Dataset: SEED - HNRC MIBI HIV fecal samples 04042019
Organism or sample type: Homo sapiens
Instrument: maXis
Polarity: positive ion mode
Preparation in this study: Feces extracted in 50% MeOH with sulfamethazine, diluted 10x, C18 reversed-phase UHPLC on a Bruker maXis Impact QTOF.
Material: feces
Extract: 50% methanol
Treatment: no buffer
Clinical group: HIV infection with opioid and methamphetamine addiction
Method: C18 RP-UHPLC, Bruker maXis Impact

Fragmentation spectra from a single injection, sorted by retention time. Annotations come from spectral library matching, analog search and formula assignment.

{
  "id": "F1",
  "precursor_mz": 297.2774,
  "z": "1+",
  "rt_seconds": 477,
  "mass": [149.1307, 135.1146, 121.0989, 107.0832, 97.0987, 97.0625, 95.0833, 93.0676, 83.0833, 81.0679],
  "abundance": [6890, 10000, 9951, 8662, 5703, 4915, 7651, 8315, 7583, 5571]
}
Fragments: 135.1146 C10H15+, 121.0989 C9H13+, 107.0832 C8H11+, 95.0833 C7H11+, 93.0676 C7H9+, 83.0833 C6H11+. Ion formula C19H37O2+; adduct and structure open. (p = 1.00)

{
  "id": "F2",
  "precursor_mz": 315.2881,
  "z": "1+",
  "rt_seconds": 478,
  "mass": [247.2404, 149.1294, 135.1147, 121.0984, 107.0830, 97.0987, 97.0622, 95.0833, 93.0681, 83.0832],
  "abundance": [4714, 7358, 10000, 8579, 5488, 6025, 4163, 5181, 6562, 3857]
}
Peaks explained: 135.1147 C10H15+, 121.0984 C9H13+. Likely formula C19H38O3 ([M+H]+, ion C19H39O3+). Likely class: Fatty Acyls. (p = 0.98)

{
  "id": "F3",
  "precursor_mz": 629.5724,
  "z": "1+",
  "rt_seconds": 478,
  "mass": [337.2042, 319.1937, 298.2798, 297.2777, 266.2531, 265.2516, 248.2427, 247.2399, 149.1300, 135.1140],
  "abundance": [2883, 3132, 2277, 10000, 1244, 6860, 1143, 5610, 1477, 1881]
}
Peaks explained: 297.2777 C19H37O2+, 265.2516 C18H33O+, 247.2399 C18H31+, 135.1140 C10H15+. Ion formula C38H77O6+; adduct and structure open. Likely class: Fatty Acyls. (p = 0.99)

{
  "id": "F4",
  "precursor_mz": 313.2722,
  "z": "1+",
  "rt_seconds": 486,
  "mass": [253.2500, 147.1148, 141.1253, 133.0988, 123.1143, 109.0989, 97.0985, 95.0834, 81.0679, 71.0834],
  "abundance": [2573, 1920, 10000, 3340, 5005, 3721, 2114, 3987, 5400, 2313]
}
Ion formula C19H37O3+; adduct and structure open. Likely class: Fatty Acyls. (p = 0.99)

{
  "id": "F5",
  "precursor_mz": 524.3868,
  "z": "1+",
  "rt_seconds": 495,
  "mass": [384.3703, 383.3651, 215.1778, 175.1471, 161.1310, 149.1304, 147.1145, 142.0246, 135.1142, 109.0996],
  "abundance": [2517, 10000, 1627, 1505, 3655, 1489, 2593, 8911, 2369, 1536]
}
Peaks explained: 383.3651 C28H47+, 215.1778 C16H23+, 161.1310 C12H17+, 147.1145 C11H15+, 142.0246 C2H9NO4P+, 135.1142 C10H15+. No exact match. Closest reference: a known compound, CC(C)CCCC(C)C1CCC2C3CC=C4CC(OP(=O)(O)OCCN)CCC4(C)C3CCC12C ([M+H]+ 510.3707), shifted by +14.0157 (+CH2). So [M+H]+ of C30H54NO4P. Reads as one more CH2 (methylated form or homolog). The link is tentative.

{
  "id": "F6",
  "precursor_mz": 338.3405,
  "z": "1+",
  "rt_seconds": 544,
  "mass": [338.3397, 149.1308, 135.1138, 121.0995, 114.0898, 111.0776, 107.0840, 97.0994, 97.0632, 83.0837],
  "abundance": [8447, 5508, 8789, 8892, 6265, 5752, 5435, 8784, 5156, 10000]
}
Assigned ions: 135.1138 C10H15+, 121.0995 C9H13+, 83.0837 C6H11+. Lipid FA 22:1 amide (C22H43NO, [M+H]+), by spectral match.

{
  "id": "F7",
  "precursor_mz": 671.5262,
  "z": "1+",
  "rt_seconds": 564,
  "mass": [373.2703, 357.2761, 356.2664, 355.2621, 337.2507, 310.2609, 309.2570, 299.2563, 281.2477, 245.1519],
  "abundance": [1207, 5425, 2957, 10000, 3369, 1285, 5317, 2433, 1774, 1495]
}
Fragments: 357.2761 C24H37O2+, 355.2621 C24H35O2+. Likely formula C42H70O6 ([M+H]+, ion C42H71O6+). Likely class: Steroids and steroid derivatives. (p = 0.93)

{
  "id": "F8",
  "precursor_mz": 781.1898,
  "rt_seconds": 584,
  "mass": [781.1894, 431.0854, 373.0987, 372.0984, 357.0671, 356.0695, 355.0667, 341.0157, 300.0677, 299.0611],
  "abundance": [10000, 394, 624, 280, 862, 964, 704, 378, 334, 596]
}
Not annotated.

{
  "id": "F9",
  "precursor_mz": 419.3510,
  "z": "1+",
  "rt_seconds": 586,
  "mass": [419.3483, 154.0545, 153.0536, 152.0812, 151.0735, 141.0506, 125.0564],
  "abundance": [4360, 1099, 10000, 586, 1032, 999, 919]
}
Assigned ions: 153.0536 C8H9O3+, 151.0735 C9H11O2+. Likely formula C27H46O3 ([M+H]+, ion C27H47O3+). (p = 0.91).
Ranked candidates for C27H46O3 [M+H]+: 0.08 CCCCCCCCCCCCCCCCCCCCC1=CC(=O)C=C(OC)C1=O (in silico); 0.04 COc1c(O)cc(O)cc1CCC(C)CCCC(C)CCCC(C)CCC=C(C)C; 0.88 something else

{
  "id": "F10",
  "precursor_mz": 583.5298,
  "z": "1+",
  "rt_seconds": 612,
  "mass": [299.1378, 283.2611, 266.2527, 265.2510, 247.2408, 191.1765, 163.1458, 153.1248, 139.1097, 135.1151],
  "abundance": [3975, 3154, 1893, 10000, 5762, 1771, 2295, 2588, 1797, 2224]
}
Fragment formulas: 283.2611 C18H35O2+, 265.2510 C18H33O+, 247.2408 C18H31+, 153.1248 C10H17O+. Ion formula C36H71O5+; adduct and structure open. Likely class: Fatty Acyls. (p = 0.99)

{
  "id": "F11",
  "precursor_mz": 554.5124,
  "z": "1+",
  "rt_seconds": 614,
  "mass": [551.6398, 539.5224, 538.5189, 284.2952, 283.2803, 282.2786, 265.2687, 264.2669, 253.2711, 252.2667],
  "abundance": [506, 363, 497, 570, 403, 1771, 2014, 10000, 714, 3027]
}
Fragments: 282.2786 C18H36NO+, 264.2669 C18H34N+, 252.2667 C17H34N+. Likely formula C34H67NO4 ([M+H]+, ion C34H68NO4+). (p = 0.97)

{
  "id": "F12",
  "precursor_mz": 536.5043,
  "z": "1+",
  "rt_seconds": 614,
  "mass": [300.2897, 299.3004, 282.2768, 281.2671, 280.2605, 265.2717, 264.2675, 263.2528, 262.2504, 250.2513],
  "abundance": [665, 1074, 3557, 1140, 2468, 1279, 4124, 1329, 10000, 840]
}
Fragment formulas: 282.2768 C18H36NO+, 280.2605 C18H34NO+, 264.2675 C18H34N+, 262.2504 C18H32N+, 250.2513 C17H32N+. Level 3: Cer 34:2;O2 | C34H65NO3 | [M+H]+. Only the total of carbons and double bonds is known.

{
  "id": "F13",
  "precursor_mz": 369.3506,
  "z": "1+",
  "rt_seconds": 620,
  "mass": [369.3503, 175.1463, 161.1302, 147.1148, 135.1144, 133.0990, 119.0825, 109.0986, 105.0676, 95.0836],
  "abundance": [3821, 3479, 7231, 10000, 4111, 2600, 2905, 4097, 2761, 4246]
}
Fragment formulas: 161.1302 C12H17+, 147.1148 C11H15+. Ion formula C27H45+; adduct and structure open. May be an in-source fragment. (p = 1.00)

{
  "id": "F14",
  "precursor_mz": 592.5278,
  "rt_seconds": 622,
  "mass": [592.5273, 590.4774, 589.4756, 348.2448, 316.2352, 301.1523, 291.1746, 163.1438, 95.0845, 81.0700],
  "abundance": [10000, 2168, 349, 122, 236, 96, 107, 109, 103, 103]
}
Unknown.

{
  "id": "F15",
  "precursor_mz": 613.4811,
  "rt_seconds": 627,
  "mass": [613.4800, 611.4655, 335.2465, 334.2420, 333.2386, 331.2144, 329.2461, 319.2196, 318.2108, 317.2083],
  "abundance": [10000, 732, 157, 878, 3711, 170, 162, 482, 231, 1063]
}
No confident match or formula.

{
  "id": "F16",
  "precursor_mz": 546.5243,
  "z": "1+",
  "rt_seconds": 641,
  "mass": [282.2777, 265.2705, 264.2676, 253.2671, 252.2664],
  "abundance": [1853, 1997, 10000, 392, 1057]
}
Peaks explained: 282.2777 C18H36NO+, 264.2676 C18H34N+, 252.2664 C17H34N+. Lipid: Cer 18:1;O2/18:1 (C36H69NO3, [M+H-H2O]+).

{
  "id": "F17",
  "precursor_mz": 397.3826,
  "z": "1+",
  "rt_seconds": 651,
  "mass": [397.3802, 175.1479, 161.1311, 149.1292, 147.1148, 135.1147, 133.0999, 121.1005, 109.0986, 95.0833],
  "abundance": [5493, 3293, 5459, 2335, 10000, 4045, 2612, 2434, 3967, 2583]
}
Peaks explained: 161.1311 C12H17+, 147.1148 C11H15+, 135.1147 C10H15+, 133.0999 C10H13+, 109.0986 C8H13+, 95.0833 C7H11+. Ion formula C29H49+; adduct and structure open. Likely class: Steroids and steroid derivatives. (p = 0.99).
Ranked candidates for C29H52O2 [M+H-2H2O]+: 0.06 CCC(CCC(C)C1CCC2C3CCC4CC(O)CCC4(C)C3CC(O)C12C)C(C)C; 0.05 Stigmastane-3,6-diol, CCC(CCC(C)C1CCC2C3CC(O)C4CC(O)CCC4(C)C3CCC12C)C(C)C; 0.89 something else

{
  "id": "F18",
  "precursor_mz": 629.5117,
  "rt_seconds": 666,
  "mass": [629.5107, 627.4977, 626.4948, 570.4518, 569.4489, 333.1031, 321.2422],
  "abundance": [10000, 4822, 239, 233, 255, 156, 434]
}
Not annotated.

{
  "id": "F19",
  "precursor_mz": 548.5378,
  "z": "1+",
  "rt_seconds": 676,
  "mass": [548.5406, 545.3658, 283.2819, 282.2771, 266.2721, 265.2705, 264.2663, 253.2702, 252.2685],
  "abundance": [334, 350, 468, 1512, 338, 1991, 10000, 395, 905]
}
Main product ions: 282.2771 C18H36NO+, 264.2663 C18H34N+. Lipid: Cer 18:1;O2/18:0 (C36H71NO3, [M+H-H2O]+).

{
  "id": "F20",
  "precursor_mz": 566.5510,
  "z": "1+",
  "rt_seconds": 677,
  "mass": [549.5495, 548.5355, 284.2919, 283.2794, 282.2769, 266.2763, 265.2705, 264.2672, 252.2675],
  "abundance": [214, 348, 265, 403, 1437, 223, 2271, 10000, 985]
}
Peaks explained: 282.2769 C18H36NO+, 264.2672 C18H34N+. Cer 18:1;O2/18:0, C36H71NO3, [M+H]+; ceramide by its class-specific fragments.
